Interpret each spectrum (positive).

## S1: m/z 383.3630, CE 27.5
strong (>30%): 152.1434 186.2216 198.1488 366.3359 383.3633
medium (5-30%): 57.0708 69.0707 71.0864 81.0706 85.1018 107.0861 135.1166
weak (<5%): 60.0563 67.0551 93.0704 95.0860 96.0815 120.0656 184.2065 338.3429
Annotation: Likely formula C23H46N2O2 ([M+H]+, ion C23H47N2O2+). Class: Fatty Acyls.
Peak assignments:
  383.3633: C23H47N2O2+ precursor
  366.3359: C23H44NO2+ loss of NH3
  338.3429: C22H44NO+ loss of CH3NO
  198.1488: C11H20NO2+ loss of C12H27N
  186.2216: C12H28N+ loss of C11H19NO2
  184.2065: C12H26N+ loss of C11H21NO2
  152.1434: C10H18N+
  135.1166: C10H15+
  107.0861: C8H11+
  96.0815: C6H10N+
  95.0860: C7H11+
  93.0704: C7H9+
  85.1018: C6H13+
  81.0706: C6H9+
  71.0864: C5H11+
  69.0707: C5H9+
  67.0551: C5H7+
  57.0708: C4H9+
Chance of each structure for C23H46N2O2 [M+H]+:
  0.10 CCCCCCCCCCCCNC(=O)CCCCCCCCCC(N)=O (in silico)
  0.90 not listed

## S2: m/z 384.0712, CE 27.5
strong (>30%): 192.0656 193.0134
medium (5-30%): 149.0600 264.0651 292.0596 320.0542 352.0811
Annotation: Formula only (level 4): ion C19H14NO8+; adduct uncertain.
Peak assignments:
  292.0596: C17H10NO4+ loss of C2H4O4
  264.0651: C16H10NO3+ loss of C3H4O5
  193.0134: C9H5O5+ loss of C10H9NO3
  149.0600: C9H9O2+

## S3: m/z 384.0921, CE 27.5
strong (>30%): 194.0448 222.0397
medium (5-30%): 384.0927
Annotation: The ion is C16H18NO10+.
Peak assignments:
  384.0927: C16H18NO10+ precursor
  222.0397: C10H8NO5+ loss of C6H10O5
  194.0448: C9H8NO4+ loss of C7H10O6

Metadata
Study organism: Coptis chinensis
Acquired on: Q Exactive
Project: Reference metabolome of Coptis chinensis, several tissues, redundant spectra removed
